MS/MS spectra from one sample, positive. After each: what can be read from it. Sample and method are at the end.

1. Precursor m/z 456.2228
ABUNDANT (> 50 %) at m/z 407.1719 [C21H27O8+ (loss of CH7NO)],389.1580,361.1650 [C20H25O6+ (loss of C2H9NO3)],329.1386 [C19H21O5+],421.1848,343.1541 [C20H23O5+],347.1494 [C19H23O6+],301.1439.
LESS ABUNDANT (15–50 %) at m/z 231.1019 [C14H15O3+],375.1434,287.1280,241.1232 [C16H17O2+],311.1281 [C19H19O4+],269.1178,361.1276,365.1591,315.1230,315.1595 [C19H23O4+],379.1331,283.1331,357.1334 [C20H21O6+ (loss of C2H13NO3)],379.1805,439.2007,227.1075 [C15H15O2+],301.1077,259.1323,273.1129,203.1068 [C13H15O2+].
Annotation: Likely formula C22H30O9 ([M+NH4]+, ion C22H34NO9+). tR 473 s.

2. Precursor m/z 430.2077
ABUNDANT (> 50 %) at m/z 381.1548 [C19H25O8+ (loss of CH7NO)],303.1233 [C17H19O5+],321.1335 [C17H21O6+],363.1432,335.1489,349.1279,243.1022,363.1812,275.1281,331.1172,289.1076,353.1602 [C18H25O7+ (loss of C2H7NO2)],261.1125,215.1070 [C14H15O2+].
LESS ABUNDANT (15–50 %) at m/z 257.1178,233.1170 [C14H17O3+],317.1388 [C18H21O5+],201.0911 [C13H13O2+],293.1390 [C16H21O5+],173.0958 [C12H13O+],271.0970,395.1634,289.1438 [C17H21O4+],285.1128 [C17H17O4+],307.1545 [C17H23O5+],303.1592 [C18H23O4+],205.0864 [C12H13O3+],229.1221 [C15H17O2+].
Annotation: Likely formula C20H28O9 ([M+NH4]+, ion C20H32NO9+). tR 474 s.

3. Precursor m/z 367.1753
ABUNDANT (> 50 %) at m/z 229.1223 [C15H17O2+],289.1441 [C17H21O4+ (loss of C2H6O3)],215.1069 [C14H15O2+],257.1177 [C16H17O3+],275.1286 [C16H19O4+ (loss of C3H8O3)],243.1383 [C16H19O2+],173.0964 [C12H13O+],335.1501 [C18H23O6+ (loss of CH4O)],187.1118 [C13H15O+],271.1338 [C17H19O3+ (loss of C2H8O4)],317.1388 [C18H21O5+ (loss of CH6O2)],367.1779 [C19H27O7+ precursor],247.1321,145.1014 [C11H13+],201.0914 [C13H13O2+],307.1552 [C17H23O5+ (loss of C2H4O2)],107.0858 [C8H11+],119.0859 [C9H11+],183.1165 [C14H15+],171.1169 [C13H15+].
LESS ABUNDANT (15–50 %) at m/z 133.1014 [C10H13+],201.1272 [C14H17O+],211.1125,303.1237 [C17H19O5+ (loss of C2H8O2)],159.1169 [C12H15+],157.1014 [C12H13+],243.1015,349.2022.
Annotation: Composition C19H27O7+; not identified further. tR 476 s.

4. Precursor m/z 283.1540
ABUNDANT (> 50 %) at m/z 209.0809 [C11H13O4+ (loss of C4H10O)],191.1067 [C12H15O2+ (loss of C3H8O3)].
LESS ABUNDANT (15–50 %) at m/z 109.0652 [C7H9O+],227.0914 [C11H15O5+ (loss of C4H8)],223.1323,205.1224 [C13H17O2+ (loss of C2H6O3)],251.1279 [C14H19O4+ (loss of CH4O)],165.0910 [C10H13O2+],163.0754 [C10H11O2+],191.0706,233.1173 [C14H17O3+ (loss of CH6O2)],145.1013 [C11H13+],149.0598 [C9H9O2+],163.1119 [C11H15O+].
LOW ABUNDANCE (≤ 15 %) at m/z 209.1143,107.0860 [C8H11+],135.0804 [C9H11O+],149.0963 [C10H13O+],177.0911 [C11H13O2+],223.0970 [C12H15O4+ (loss of C3H8O)],173.0960 [C12H13O+],121.1013 [C9H13+],187.1120 [C13H15O+ (loss of C2H8O4)],177.0550,265.1414,119.0858 [C9H11+],251.0911,159.1170 [C12H15+].
Annotation: Likely formula C15H22O5 ([M+H]+, ion C15H23O5+). tR 476 s.

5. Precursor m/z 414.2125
ABUNDANT (> 50 %) at m/z 365.1601 [C19H25O7+ (loss of CH7NO)],347.1494 [C19H23O6+ (loss of CH9NO2)],319.1547 [C18H23O5+ (loss of C2H9NO3)],287.1284 [C17H19O4+],379.1756 [C20H27O7+ (loss of H2O + NH3)],259.1334,305.1388 [C17H21O5+],245.1175.
LESS ABUNDANT (15–50 %) at m/z 333.1334 [C18H21O6+ (loss of C2H11NO2)],301.1438 [C18H21O4+],241.1228,315.1231 [C18H19O5+ (loss of C2H13NO3)],337.1653 [C18H25O6+ (loss of C2H7NO2)],273.1490 [C17H21O3+],273.1129,397.1891,227.1076 [C15H15O2+],277.1439 [C16H21O4+],199.1122 [C14H15O+],333.1708 [C19H25O5+ (loss of CH7NO3)],269.1177 [C17H17O3+],217.1223 [C14H17O2+],231.1020,231.1377 [C15H19O2+],329.1388 [C19H21O5+ (loss of CH11NO3)],351.1808 [C19H27O6+ (loss of CH5NO2)],255.1025,305.1026.
Annotation: Likely formula C20H28O8 ([M+NH4]+, ion C20H32NO8+). tR 478 s.

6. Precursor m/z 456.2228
ABUNDANT (> 50 %) at m/z 407.1717 [C21H27O8+ (loss of CH7NO)],361.1646,329.1387 [C19H21O5+],389.1585,347.1493 [C19H23O6+],301.1436,269.1177,421.1832.
LESS ABUNDANT (15–50 %) at m/z 241.1230 [C16H17O2+],283.1331,287.1282,315.1232,375.1436,379.1779,315.1596 [C19H23O4+],357.1335 [C20H21O6+ (loss of C2H13NO3)],311.1276,273.1128,343.1546 [C20H23O5+],227.1074 [C15H15O2+],333.1332,259.1330 [C16H19O3+],255.1378,245.1182 [C15H17O3+],297.1125,365.1599 [C19H25O7+ (loss of C3H9NO2)],217.1220 [C14H17O2+],333.1709 [C19H25O5+].
Annotation: Likely formula C22H30O9 ([M+NH4]+, ion C22H34NO9+). tR 479 s.

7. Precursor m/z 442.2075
ABUNDANT (> 50 %) at m/z 393.1546 [C20H25O8+ (loss of CH7NO)],315.1233 [C18H19O5+],347.1494 [C19H23O6+ (loss of C2H9NO3)],333.1336 [C18H21O6+],375.1820,375.1433,365.1601 [C19H25O7+ (loss of C2H7NO2)],287.1285.
LESS ABUNDANT (15–50 %) at m/z 315.1600 [C19H23O4+],347.1865 [C20H27O5+ (loss of CH5NO4)],329.1759 [C20H25O4+],407.2162,393.1941,227.1075 [C15H15O2+],273.1130,407.1606,361.1281,269.1180,245.1178 [C15H17O3+],425.1775,231.1014 [C14H15O3+],329.1389 [C19H21O5+],305.1395 [C17H21O5+],255.1022,357.1707,259.1340 [C16H19O3+],301.1445 [C18H21O4+],241.1229 [C16H17O2+].
Annotation: Likely formula C21H28O9 ([M+NH4]+, ion C21H32NO9+). tR 479 s.

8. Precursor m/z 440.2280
ABUNDANT (> 50 %) at m/z 391.1760 [C21H27O7+ (loss of CH7NO)],345.1702 [C20H25O5+ (loss of C2H9NO3)],405.1931 [C22H29O7+ (loss of H2O + NH3)],373.1658 [C21H25O6+ (loss of CH9NO2)],359.1488,327.1594 [C20H23O4+],313.1438 [C19H21O4+].
LESS ABUNDANT (15–50 %) at m/z 423.2072,363.1435,267.1382,285.1492,377.1991,331.1544 [C19H23O5+],299.1646 [C19H23O3+],253.1237,355.1540,363.1814 [C20H27O6+ (loss of C2H7NO2)],341.1389 [C20H21O5+ (loss of C2H13NO3)],257.1176,391.1365,359.1861 [C21H27O5+ (loss of CH7NO3)],299.1283,387.1774,257.1535 [C17H21O2+],243.1377 [C16H19O2+],303.1598 [C18H23O4+],271.1331,137.0595 [C8H9O2+].
Annotation: Likely formula C22H30O8 ([M+NH4]+, ion C22H34NO8+). tR 479 s.

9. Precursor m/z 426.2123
ABUNDANT (> 50 %) at m/z 101.0602 [C5H9O2+].
LESS ABUNDANT (15–50 %) at m/z 377.1602 [C20H25O7+ (loss of CH7NO)],331.1544 [C19H23O5+ (loss of C2H9NO3)],391.1731,299.1284 [C18H19O4+],359.1488,409.1871 [C21H29O8+ (loss of NH3)],317.1389 [C18H21O5+],271.1332,313.1438 [C19H21O4+].
LOW ABUNDANCE (≤ 15 %) at m/z 285.1491 [C18H21O3+],349.1654 [C19H25O6+ (loss of C2H7NO2)],253.1232,229.1225 [C15H17O2+],303.1597 [C18H23O4+],257.1180,345.1705 [C20H25O5+ (loss of CH7NO3)],345.1336 [C19H21O6+ (loss of C2H11NO2)],243.1383 [C16H19O2+],289.1440 [C17H21O4+],359.1868,313.1808 [C20H25O3+],211.1127 [C15H15O+],363.1812 [C20H27O6+ (loss of CH5NO2)],239.1071,225.1277 [C16H17O+],215.1064 [C14H15O2+],341.1386 [C20H21O5+ (loss of CH11NO3)].
Annotation: Likely formula C21H28O8 ([M+NH4]+, ion C21H32NO8+). tR 481 s.

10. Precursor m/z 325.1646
ABUNDANT (> 50 %) at m/z 233.1173 [C14H17O3+ (loss of C3H8O3)],265.1441 [C15H21O4+ (loss of C2H4O2)],215.1069 [C14H15O2+],205.1227 [C13H17O2+].
LESS ABUNDANT (15–50 %) at m/z 187.1118 [C13H15O+],247.1330 [C15H19O3+ (loss of C2H6O3)],173.0963 [C12H13O+],293.1383 [C16H21O5+ (loss of CH4O)],325.1654 [C17H25O6+ precursor],275.1283 [C16H19O4+ (loss of CH6O2)],191.1068 [C12H15O2+],219.1379 [C14H19O2+],145.1013 [C11H13+],261.1121 [C15H17O4+ (loss of C2H8O2)],137.0599 [C8H9O2+],159.1168 [C12H15+],201.0912,177.0915 [C11H13O2+],229.1227 [C15H17O2+ (loss of C2H8O4)],119.0859 [C9H11+],233.0820,109.0653 [C7H9O+],205.0865 [C12H13O3+],105.0703 [C8H9+],201.1276 [C14H17O+],219.1024 [C13H15O3+],159.0806 [C11H11O+],83.0497 [C5H7O+].
Annotation: Likely formula C17H24O6 ([M+H]+, ion C17H25O6+). tR 483 s.

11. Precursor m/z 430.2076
ABUNDANT (> 50 %) at m/z 381.1547 [C19H25O8+ (loss of CH7NO)],321.1335 [C17H21O6+],303.1232 [C17H19O5+],363.1435,363.1813,349.1286 [C18H21O7+ (loss of C2H11NO2)],289.1077,335.1494 [C18H23O6+ (loss of C2H9NO3)],261.1130,243.1016,275.1282,353.1600 [C18H25O7+ (loss of C2H7NO2)],395.1643.
LESS ABUNDANT (15–50 %) at m/z 271.0970,331.1180 [C18H19O6+ (loss of C2H13NO3)],161.0963 [C11H13O+],215.1072 [C14H15O2+],233.1172 [C14H17O3+],289.1440 [C17H21O4+],293.1388 [C16H21O5+],173.0961 [C12H13O+],133.1015 [C10H13+],247.0958,257.1179,381.1928,229.0874 [C14H13O3+],187.1117 [C13H15O+],201.0909 [C13H13O2+].
Annotation: Likely formula C20H28O9 ([M+NH4]+, ion C20H32NO9+). tR 483 s.

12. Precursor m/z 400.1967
ABUNDANT (> 50 %) at m/z 351.1441 [C18H23O7+ (loss of CH7NO)],305.1390 [C17H21O5+ (loss of C2H9NO3)],273.1128 [C16H17O4+],245.1172,291.1233 [C16H19O5+],333.1334 [C18H21O6+ (loss of CH9NO2)].
LESS ABUNDANT (15–50 %) at m/z 231.1019,323.1495 [C17H23O6+ (loss of C2H7NO2)],213.0913 [C14H13O2+],319.1186 [C17H19O6+ (loss of C2H11NO2)],365.1595,333.1709,227.1069,217.1221 [C14H17O2+],351.1813,301.1079 [C17H17O5+ (loss of C2H13NO3)],185.0963 [C13H13O+],259.0969,287.1285 [C17H19O4+],383.1673,203.1070 [C13H15O2+],287.1649 [C18H23O3+],337.1648 [C18H25O6+ (loss of CH5NO2)],365.1973,273.1484 [C17H21O3+],277.1441 [C16H21O4+],259.1327 [C16H19O3+],305.1753 [C18H25O4+ (loss of CH5NO4)].
Annotation: Likely formula C19H26O8 ([M+NH4]+, ion C19H30NO8+). tR 485 s.

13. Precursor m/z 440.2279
ABUNDANT (> 50 %) at m/z 391.1761 [C21H27O7+ (loss of CH7NO)],373.1655 [C21H25O6+ (loss of CH9NO2)],405.1926 [C22H29O7+ (loss of H2O + NH3)],345.1702 [C20H25O5+ (loss of C2H9NO3)],313.1440 [C19H21O4+],331.1547 [C19H23O5+],423.2066.
LESS ABUNDANT (15–50 %) at m/z 327.1598 [C20H23O4+],285.1489,267.1383,359.1486,363.1814 [C20H27O6+ (loss of C2H7NO2)],387.1775,107.0860 [C8H11+],299.1652 [C19H23O3+],271.1334,331.1176,391.1368,359.1865 [C21H27O5+ (loss of CH7NO3)],355.1545 [C21H23O5+ (loss of CH11NO3)],285.1127,341.1387 [C20H21O5+ (loss of C2H13NO3)],157.1014 [C12H13+],109.1017 [C8H13+],317.1388,257.1537 [C17H21O2+],215.1073 [C14H15O2+],363.1433.
Annotation: Likely formula C22H30O8 ([M+NH4]+, ion C22H34NO8+). tR 485 s.

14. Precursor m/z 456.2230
ABUNDANT (> 50 %) at m/z 407.1723 [C21H27O8+ (loss of CH7NO)],329.1389 [C19H21O5+],389.1575,361.1647 [C20H25O6+ (loss of C2H9NO3)],263.1648 [C16H23O3+],347.1497 [C19H23O6+],343.1542 [C20H23O5+],269.1177,315.1229,311.1283 [C19H19O4+],301.1442,421.1833,287.1285,375.1436.
LESS ABUNDANT (15–50 %) at m/z 357.1330,297.1126,283.1334,227.1074 [C15H15O2+],241.1233 [C16H17O2+],133.1014 [C10H13+],315.1599 [C19H23O4+],255.1031,379.1769 [C20H27O7+ (loss of C2H7NO2)],439.2005,371.1458,215.1071 [C14H15O2+],259.1323,273.1128.
Annotation: Composition C22H34NO9+; not identified further. tR 486 s.

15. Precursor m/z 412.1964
ABUNDANT (> 50 %) at m/z 363.1440 [C19H23O7+ (loss of CH7NO)],317.1386 [C18H21O5+ (loss of C2H9NO3)],257.1177,303.1234 [C17H19O5+],317.1756 [C19H25O4+ (loss of CH5NO4)],345.1334 [C19H21O6+ (loss of CH9NO2)],377.1970,377.1584,345.1710,285.1125 [C17H17O4+],335.1494 [C18H23O6+ (loss of C2H7NO2)],299.1649 [C19H23O3+],363.1817.
LESS ABUNDANT (15–50 %) at m/z 395.1658,275.1282 [C16H19O4+],229.1223 [C15H17O2+],285.1490 [C18H21O3+],303.1593 [C18H23O4+],243.1019,215.1067 [C14H15O2+],289.1442 [C17H21O4+],331.1175,243.1386 [C16H19O2+],257.1542 [C17H21O2+],299.1284 [C18H19O4+],327.1599,331.1552 [C19H23O5+ (loss of CH7NO3)],271.1335 [C17H19O3+].
Annotation: Likely formula C20H26O8 ([M+NH4]+, ion C20H30NO8+). tR 486 s.

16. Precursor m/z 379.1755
ABUNDANT (> 50 %) at m/z 379.1751 [C20H27O7+ precursor],301.1439 [C18H21O4+ (loss of C2H6O3)],216.1315,202.1156,241.1225 [C16H17O2+],227.1071 [C15H15O2+],171.1168 [C13H15+],329.1391 [C19H21O5+ (loss of CH6O2)],259.1330 [C16H19O3+],287.1287 [C17H19O4+ (loss of C3H8O3)],347.1503 [C19H23O6+ (loss of CH4O)],157.1015 [C12H13+],269.1180 [C17H17O3+],319.1555 [C18H23O5+ (loss of C2H4O2)],255.1382 [C17H19O2+],199.1120 [C14H15O+],301.1805 [C19H25O3+ (loss of CH2O4)],213.1281 [C15H17O+],245.1173 [C15H17O3+].
LESS ABUNDANT (15–50 %) at m/z 119.0858 [C9H11+],361.1644,269.1524,283.1334 [C18H19O3+ (loss of C2H8O4)],159.1171 [C12H15+],227.1431 [C16H19O+],173.0963 [C12H13O+],145.1014 [C11H13+],201.1125 [C10H17O4+].
Annotation: Likely formula C20H26O7 ([M+H]+, ion C20H27O7+). tR 487 s.

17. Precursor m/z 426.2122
ABUNDANT (> 50 %) at m/z 377.1602 [C20H25O7+ (loss of CH7NO)],331.1544 [C19H23O5+ (loss of C2H9NO3)],391.1747,359.1490 [C20H23O6+ (loss of CH9NO2)],299.1284 [C18H19O4+],317.1390 [C18H21O5+],271.1334,349.1653 [C19H25O6+ (loss of C2H7NO2)],409.1853.
LESS ABUNDANT (15–50 %) at m/z 313.1438 [C19H21O4+],257.1178,285.1491 [C18H21O3+],303.1597 [C18H23O4+],359.1866,363.1813 [C20H27O6+ (loss of CH5NO2)],345.1338 [C19H21O6+ (loss of C2H11NO2)],229.1222 [C15H17O2+],243.1382 [C16H19O2+],285.1128,239.1074,289.1443 [C17H21O4+],253.1232,391.2140,225.1280 [C16H17O+],327.1232 [C19H19O5+ (loss of C2H13NO3)],101.0602 [C5H9O2+],299.1648 [C19H23O3+],211.1120 [C15H15O+].
Annotation: Likely formula C21H28O8 ([M+NH4]+, ion C21H32NO8+). tR 488 s.

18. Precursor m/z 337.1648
ABUNDANT (> 50 %) at m/z 245.1177 [C15H17O3+ (loss of C3H8O3)],259.1333 [C16H19O3+ (loss of C2H6O3)],217.1222 [C14H17O2+],305.1387 [C17H21O5+ (loss of CH4O)],337.1646 [C18H25O6+ precursor],199.1118 [C14H15O+],171.1170 [C13H15+],277.1439 [C16H21O4+ (loss of C2H4O2)],231.1382 [C15H19O2+],319.1540,157.1013 [C12H13+],287.1285 [C17H19O4+ (loss of CH6O2)].
LESS ABUNDANT (15–50 %) at m/z 145.1013 [C11H13+],227.1069 [C15H15O2+],185.0959 [C13H13O+],119.0859 [C9H11+],203.1066 [C13H15O2+],161.0963 [C11H13O+],175.1121 [C12H15O+],189.0915 [C12H13O2+],217.0869 [C13H13O3+],319.1909,231.1019 [C14H15O3+],133.1012 [C10H13+],213.1277 [C15H17O+],107.0861 [C8H11+],173.1325 [C13H17+],159.1170 [C12H15+].
Annotation: Composition C18H25O6+; not identified further. tR 488 s.

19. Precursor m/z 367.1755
ABUNDANT (> 50 %) at m/z 229.1225 [C15H17O2+],289.1444 [C17H21O4+ (loss of C2H6O3)],275.1285 [C16H19O4+ (loss of C3H8O3)],215.1068 [C14H15O2+],257.1180 [C16H17O3+],187.1122 [C13H15O+],307.1549 [C17H23O5+ (loss of C2H4O2)],247.1324,367.1751 [C19H27O7+ precursor],317.1391 [C18H21O5+ (loss of CH6O2)],159.1172 [C12H15+],201.0911 [C13H13O2+],173.0964 [C12H13O+],243.1386 [C16H19O2+],201.1273 [C14H17O+],271.1336 [C17H19O3+ (loss of C2H8O4)],233.1169,109.0652 [C7H9O+].
LESS ABUNDANT (15–50 %) at m/z 243.1014,145.1015 [C11H13+],335.1490 [C18H23O6+ (loss of CH4O)],161.0964 [C11H13O+],119.0859 [C9H11+],107.0860 [C8H11+],303.1235 [C17H19O5+ (loss of C2H8O2)],211.1131,135.0808 [C9H11O+],171.1168 [C13H15+].
Annotation: Likely formula C19H26O7 ([M+H]+, ion C19H27O7+). tR 488 s.

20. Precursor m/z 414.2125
ABUNDANT (> 50 %) at m/z 365.1602 [C19H25O7+ (loss of CH7NO)],347.1492 [C19H23O6+ (loss of CH9NO2)],287.1283 [C17H19O4+],319.1544 [C18H23O5+ (loss of C2H9NO3)],259.1332,305.1389 [C17H21O5+],379.1748,333.1336 [C18H21O6+ (loss of C2H11NO2)].
LESS ABUNDANT (15–50 %) at m/z 245.1173,301.1438 [C18H21O4+],227.1069 [C15H15O2+],315.1232 [C18H19O5+ (loss of C2H13NO3)],337.1646 [C18H25O6+ (loss of C2H7NO2)],241.1233,273.1125,397.1888,217.1227 [C14H17O2+],269.1178 [C17H17O3+],231.1379 [C15H19O2+],273.1490 [C17H21O3+],277.1440 [C16H21O4+],157.1017 [C12H13+],231.1023,199.1121 [C14H15O+],213.0918 [C14H13O2+],329.1386 [C19H21O5+ (loss of CH11NO3)],365.1219,157.0864 [C8H13O3+].
Annotation: Likely formula C20H28O8 ([M+NH4]+, ion C20H32NO8+). tR 490 s.

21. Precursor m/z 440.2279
ABUNDANT (> 50 %) at m/z 391.1760 [C21H27O7+ (loss of CH7NO)],359.1495 [C20H23O6+ (loss of C2H11NO2)],373.1650 [C21H25O6+ (loss of CH9NO2)],345.1703 [C20H25O5+ (loss of C2H9NO3)],341.1389 [C20H21O5+ (loss of C2H13NO3)].
LESS ABUNDANT (15–50 %) at m/z 405.1910 [C22H29O7+ (loss of H2O + NH3)],313.1438 [C19H21O4+],327.1595 [C20H23O4+],331.1548 [C19H23O5+],285.1491,299.1284,295.1332 [C19H19O3+],317.1389,271.1335,423.2076,225.1278 [C16H17O+],363.1821 [C20H27O6+ (loss of C2H7NO2)],267.1397,253.1235,345.1328,331.1175,391.1369,257.1544 [C17H21O2+],137.0963 [C9H13O+],359.1868 [C21H27O5+ (loss of CH7NO3)],285.1128,95.0498 [C6H7O+],317.1750 [C19H25O4+].
Annotation: Likely formula C22H30O8 ([M+NH4]+, ion C22H34NO8+). tR 492 s.

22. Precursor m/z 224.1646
ABUNDANT (> 50 %) at m/z 224.1646 [C13H22NO2+ precursor],206.1541 [C13H20NO+ (loss of H2O)].
LESS ABUNDANT (15–50 %) at m/z 164.1071 [C10H14NO+ (loss of C3H8O)].
LOW ABUNDANCE (≤ 15 %) at m/z 178.1227 [C11H16NO+ (loss of C2H6O)],152.1071 [C9H14NO+ (loss of C4H8O)],163.0993,138.0914,136.0757,150.0914,180.1385,148.0755,178.1587.
Annotation: Likely formula C13H21NO2 ([M+H]+, ion C13H22NO2+). tR 493 s.

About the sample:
Source given for the study: environmental samples
MS platform: Q Exactive
Preparation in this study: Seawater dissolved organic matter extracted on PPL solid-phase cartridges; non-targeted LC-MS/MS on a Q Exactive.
Extract: PPL solid-phase extraction
Setting: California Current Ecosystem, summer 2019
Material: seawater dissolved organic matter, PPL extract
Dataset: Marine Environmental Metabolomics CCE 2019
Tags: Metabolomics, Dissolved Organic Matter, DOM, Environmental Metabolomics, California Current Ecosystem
